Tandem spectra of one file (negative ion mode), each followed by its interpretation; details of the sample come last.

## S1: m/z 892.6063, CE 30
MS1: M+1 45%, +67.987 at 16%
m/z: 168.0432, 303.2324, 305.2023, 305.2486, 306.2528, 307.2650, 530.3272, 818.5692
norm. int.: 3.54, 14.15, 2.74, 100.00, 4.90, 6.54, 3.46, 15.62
ann: -, C20H31O2-, -, C20H33O2-, -, C20H35O2-, -, C47H81NO8P-
phosphatidylcholine; PC 20:3_20:3; C48H84NO8P; [M+CH3COO]-. Retention 10.9 min.

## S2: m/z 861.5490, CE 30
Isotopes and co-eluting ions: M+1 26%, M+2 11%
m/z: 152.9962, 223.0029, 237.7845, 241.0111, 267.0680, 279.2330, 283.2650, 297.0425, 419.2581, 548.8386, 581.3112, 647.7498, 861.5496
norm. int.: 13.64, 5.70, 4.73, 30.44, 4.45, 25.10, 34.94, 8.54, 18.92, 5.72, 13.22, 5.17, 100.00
ann: C3H6O5P-, -, -, C6H10O8P-, -, C18H31O2-, C18H35O2-, -, -, -, C27H50O11P-, -, C45H82O13P- (precursor)
phosphatidylinositol; PI 18:0_18:2; C45H83O13P; [M-H]-. Retention 10.9 min.

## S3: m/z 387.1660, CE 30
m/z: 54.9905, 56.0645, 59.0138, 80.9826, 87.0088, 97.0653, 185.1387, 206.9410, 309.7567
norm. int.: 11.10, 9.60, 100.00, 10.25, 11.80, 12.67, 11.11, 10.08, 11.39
ann: -, -, C2H3O2-, HO5-, C3H3O3-, C6H9O-, -, -, -
Ion formula C18H27O9-; adduct and structure open. Estimated probability 0.98. Retention 11.0 min.

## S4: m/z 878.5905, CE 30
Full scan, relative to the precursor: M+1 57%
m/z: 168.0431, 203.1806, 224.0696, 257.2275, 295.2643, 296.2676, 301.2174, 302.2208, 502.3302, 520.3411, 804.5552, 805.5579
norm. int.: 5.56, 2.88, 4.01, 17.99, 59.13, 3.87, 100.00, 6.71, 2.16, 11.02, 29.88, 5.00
ann: C4H11NO4P-, -, C7H15NO5P-, C19H29-, C19H35O2-, -, C20H29O2-, -, -, C26H51NO7P-, C46H79NO8P-, -
[M+CH3COO]- of PC 19:1_20:5, C47H82NO8P (rule-based lipid annotation). Retention 11.1 min.

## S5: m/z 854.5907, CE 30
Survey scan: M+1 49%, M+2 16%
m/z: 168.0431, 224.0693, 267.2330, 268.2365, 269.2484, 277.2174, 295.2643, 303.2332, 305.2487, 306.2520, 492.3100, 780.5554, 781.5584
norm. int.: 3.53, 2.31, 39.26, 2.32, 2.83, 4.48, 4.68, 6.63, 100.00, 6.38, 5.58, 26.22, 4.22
ann: -, -, C17H31O2-, -, -, C18H29O2-, C19H35O2-, C20H31O2-, C20H33O2-, -, C24H47NO7P-, C44H79NO8P-, -
Fragments are those of a phosphatidylcholine. Mass fits PC 17:1_20:3, C45H82NO8P, as [M+CH3COO]-. Retention 11.3 min.

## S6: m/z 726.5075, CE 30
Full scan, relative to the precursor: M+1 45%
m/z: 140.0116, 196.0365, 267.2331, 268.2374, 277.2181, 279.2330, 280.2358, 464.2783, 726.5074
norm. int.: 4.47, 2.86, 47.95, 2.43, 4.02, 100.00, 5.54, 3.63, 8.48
ann: C2H7NO4P-, -, C17H31O2-, -, C18H29O2-, C18H31O2-, -, -, C40H73NO8P- (precursor)
Lipid: PE 17:1_18:2 (C40H74NO8P, [M-H]-). Chain lengths come from the fragments; sn-positions and double-bond positions are open. Retention 11.3 min.

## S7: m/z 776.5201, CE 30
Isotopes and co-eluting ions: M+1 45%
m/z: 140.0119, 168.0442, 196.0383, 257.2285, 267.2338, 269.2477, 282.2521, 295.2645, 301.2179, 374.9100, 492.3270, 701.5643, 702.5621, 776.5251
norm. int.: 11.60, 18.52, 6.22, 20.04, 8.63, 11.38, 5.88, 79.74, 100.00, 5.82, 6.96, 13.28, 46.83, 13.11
ann: C2H7NO4P-, -, C5H11NO5P-, C19H29-, C17H31O2-, C17H33O2-, -, C19H35O2-, C20H29O2-, -, -, -, -, C44H75NO8P- (precursor)
[M-H]- of PE 19:1_20:5, C44H76NO8P (rule-based lipid annotation). Retention 11.3 min.

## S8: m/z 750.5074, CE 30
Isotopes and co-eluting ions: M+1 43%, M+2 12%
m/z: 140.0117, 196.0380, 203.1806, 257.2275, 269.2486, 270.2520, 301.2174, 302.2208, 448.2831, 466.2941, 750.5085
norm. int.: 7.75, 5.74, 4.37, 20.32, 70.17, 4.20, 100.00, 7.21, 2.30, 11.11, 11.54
ann: C2H7NO4P-, C5H11NO5P-, C15H23-, C19H29-, C17H33O2-, -, C20H29O2-, -, -, C22H45NO7P-, C42H73NO8P- (precursor)
phosphatidylethanolamine; PE 17:0_20:5; C42H74NO8P; [M-H]-. Chain lengths come from the fragments; sn-positions and double-bond positions are open. Retention 11.3 min.

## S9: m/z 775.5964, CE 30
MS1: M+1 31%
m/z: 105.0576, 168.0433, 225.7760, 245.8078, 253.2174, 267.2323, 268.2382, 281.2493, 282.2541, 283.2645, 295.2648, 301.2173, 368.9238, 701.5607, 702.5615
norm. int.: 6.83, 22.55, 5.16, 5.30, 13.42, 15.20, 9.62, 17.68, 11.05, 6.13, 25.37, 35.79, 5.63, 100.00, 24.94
ann: -, C4H11NO4P-, -, -, C16H29O2-, C17H31O2-, -, C18H33O2-, -, C18H35O2-, C19H35O2-, C20H29O2-, -, C39H78N2O6P-, -
Lipid SM 35:1;O2 (C40H81N2O6P, [M+CH3COO]-); chains and positions are not fixed. Estimated probability 0.92. Retention 11.3 min.

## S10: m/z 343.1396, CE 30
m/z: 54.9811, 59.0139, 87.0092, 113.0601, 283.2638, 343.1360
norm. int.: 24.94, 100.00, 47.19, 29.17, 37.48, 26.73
ann: -, C2H3O2-, C3H3O3-, C6H9O2-, -, C16H23O8- (precursor)
Ion formula C16H23O8-; adduct and structure open. Estimated probability 0.94. Retention 11.4 min.

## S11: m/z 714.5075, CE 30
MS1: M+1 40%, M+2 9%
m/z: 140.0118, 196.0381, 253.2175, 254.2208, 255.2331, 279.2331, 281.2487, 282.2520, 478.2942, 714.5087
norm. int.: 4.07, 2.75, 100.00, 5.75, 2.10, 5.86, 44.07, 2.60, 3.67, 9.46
ann: C2H7NO4P-, -, C16H29O2-, -, -, C18H31O2-, C18H33O2-, -, -, C39H73NO8P- (precursor)
phosphatidylethanolamine; PE 16:1_18:1; C39H74NO8P; [M-H]-. Retention 11.6 min.

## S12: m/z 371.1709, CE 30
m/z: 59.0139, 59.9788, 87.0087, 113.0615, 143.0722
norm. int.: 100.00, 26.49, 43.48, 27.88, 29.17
ann: C2H3O2-, -, C3H3O3-, C6H9O2-, C7H11O3-
Ion formula C18H27O8-; adduct and structure open. Estimated probability 0.95. Retention 11.6 min.

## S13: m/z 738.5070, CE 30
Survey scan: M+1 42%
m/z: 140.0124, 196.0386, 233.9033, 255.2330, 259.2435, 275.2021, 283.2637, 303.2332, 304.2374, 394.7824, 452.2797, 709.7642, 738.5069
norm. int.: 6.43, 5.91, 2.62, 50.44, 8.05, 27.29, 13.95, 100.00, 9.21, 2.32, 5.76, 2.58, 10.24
ann: C2H7NO4P-, C5H11NO5P-, -, C16H31O2-, C19H31-, C18H27O2-, C18H35O2-, C20H31O2-, -, -, C21H43NO7P-, -, C41H73NO8P- (precursor)
Head-group and chain ions give phosphatidylethanolamine: PE 16:0_20:4, C41H74NO8P, [M-H]-. Retention 11.6 min.

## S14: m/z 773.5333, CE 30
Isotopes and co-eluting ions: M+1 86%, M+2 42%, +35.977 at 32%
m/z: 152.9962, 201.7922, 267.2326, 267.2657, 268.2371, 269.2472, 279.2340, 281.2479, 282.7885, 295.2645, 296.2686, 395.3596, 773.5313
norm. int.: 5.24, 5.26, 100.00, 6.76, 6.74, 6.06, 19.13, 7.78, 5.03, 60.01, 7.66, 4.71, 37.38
ann: C3H6O5P-, -, C17H31O2-, -, -, -, -, C18H33O2-, -, C19H35O2-, -, -, C42H78O10P- (precursor)
Head-group and chain ions give phosphatidylglycerol (or its isomer BMP): PG 17:1_19:1, C42H79O10P, [M-H]-. Double-bond positions are not determined. Retention 11.6 min.

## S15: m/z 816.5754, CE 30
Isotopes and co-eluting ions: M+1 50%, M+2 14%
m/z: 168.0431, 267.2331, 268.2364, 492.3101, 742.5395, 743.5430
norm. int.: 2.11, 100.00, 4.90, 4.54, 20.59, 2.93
ann: -, C17H31O2-, -, C24H47NO7P-, C41H77NO8P-, -
Lipid: PC 17:1_17:1 (C42H80NO8P, [M+CH3COO]-). Double-bond positions are not determined. Retention 11.6 min.

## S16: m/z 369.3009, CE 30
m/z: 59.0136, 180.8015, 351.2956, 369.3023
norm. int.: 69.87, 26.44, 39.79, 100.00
ann: C2H3O2-, -, -, C22H41O4- (precursor)
Ion formula C22H41O4-; adduct and structure open. Estimated probability 0.99. Retention 11.6 min.

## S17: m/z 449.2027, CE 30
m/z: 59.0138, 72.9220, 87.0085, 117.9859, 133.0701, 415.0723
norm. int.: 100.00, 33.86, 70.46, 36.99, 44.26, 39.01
ann: C2H3O2-, -, C3H3O3-, -, -, -
Ion formula C20H33O11-; adduct and structure open. This ion alone may not settle the call. Estimated probability 0.91. Retention 11.7 min.

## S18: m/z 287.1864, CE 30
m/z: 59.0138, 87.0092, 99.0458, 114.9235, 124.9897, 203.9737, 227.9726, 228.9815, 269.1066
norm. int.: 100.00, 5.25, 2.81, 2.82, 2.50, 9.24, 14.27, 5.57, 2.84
ann: C2H3O2-, C3H3O3-, -, -, -, -, -, -, -
Ion formula C15H27O5-; adduct and structure open. This ion alone may not settle the call. Estimated probability 0.90. Retention 11.8 min.

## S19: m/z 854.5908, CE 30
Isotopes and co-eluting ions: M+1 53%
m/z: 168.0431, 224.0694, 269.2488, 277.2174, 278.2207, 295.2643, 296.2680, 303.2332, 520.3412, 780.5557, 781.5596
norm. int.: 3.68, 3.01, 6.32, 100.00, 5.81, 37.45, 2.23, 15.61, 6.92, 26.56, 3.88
ann: -, -, C17H33O2-, C18H29O2-, -, C19H35O2-, -, C20H31O2-, C26H51NO7P-, C44H79NO8P-, -
Head-group and chain ions give phosphatidylcholine: PC 18:3_19:1, C45H82NO8P, [M+CH3COO]-. Double-bond positions are not determined. Retention 11.8 min.

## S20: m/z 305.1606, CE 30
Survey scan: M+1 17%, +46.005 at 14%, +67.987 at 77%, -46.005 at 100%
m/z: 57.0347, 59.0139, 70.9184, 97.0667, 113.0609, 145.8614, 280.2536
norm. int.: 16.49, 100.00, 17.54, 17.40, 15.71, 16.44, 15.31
ann: C3H5O-, C2H3O2-, -, C6H9O-, C6H9O2-, -, -
Ion formula C14H25O7-; adduct and structure open. Estimated probability 0.97. Retention 11.8 min.

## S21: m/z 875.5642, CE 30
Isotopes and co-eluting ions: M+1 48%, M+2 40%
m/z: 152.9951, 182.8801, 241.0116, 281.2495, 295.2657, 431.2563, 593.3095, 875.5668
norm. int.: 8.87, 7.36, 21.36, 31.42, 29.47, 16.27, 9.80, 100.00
ann: C3H6O5P-, -, C6H10O8P-, C18H33O2-, -, C22H40O6P-, C28H50O11P-, C46H84O13P- (precursor)
[M-H]- of PI 18:1_19:1, C46H85O13P (rule-based lipid annotation). Retention 11.8 min.

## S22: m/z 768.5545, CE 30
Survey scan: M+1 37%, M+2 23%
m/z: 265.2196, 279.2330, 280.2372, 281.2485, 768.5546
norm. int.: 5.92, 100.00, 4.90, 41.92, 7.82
ann: -, C18H31O2-, -, C18H33O2-, C43H79NO8P- (precursor)
Ion C43H79NO8P-, likely [M-H]- of C43H80NO8P; structure open. Class: Glycerophospholipids. Estimated probability 0.99. Retention 11.8 min.
Chance of each structure for C43H80NO8P [M-H]-: PE-NMe2(18:2(9Z,12Z)/18:1(9Z)), CCCCCC=CCC=CCCCCCCCC(=O)OCC(COP(=O)(O)OCCN(C)C)OC(=O)CCCCCCCC=CCCCCCCCC: 0.14; PE-NMe2(18:1(9Z)/18:2(9Z,12Z)), CCCCCC=CCC=CCCCCCCCC(=O)OC(COC(=O)CCCCCCCC=CCCCCCCCC)COP(=O)(O)OCCN(C)C: 0.03; something else: 0.83

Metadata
Sample origin: Caenorhabditis elegans
MS platform: Thermo Orbitrap ID-X Tribrid
Study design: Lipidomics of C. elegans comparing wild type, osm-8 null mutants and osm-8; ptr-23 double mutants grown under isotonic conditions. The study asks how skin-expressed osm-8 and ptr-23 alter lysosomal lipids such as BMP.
Sample: method: negative mode lipidomics, C18; genotype: osm-8(dr170) mutant; material: whole worms (day 1 adults); time: day 1 adult; medium: NGM plates with OP50, 51 mM NaCl
Title: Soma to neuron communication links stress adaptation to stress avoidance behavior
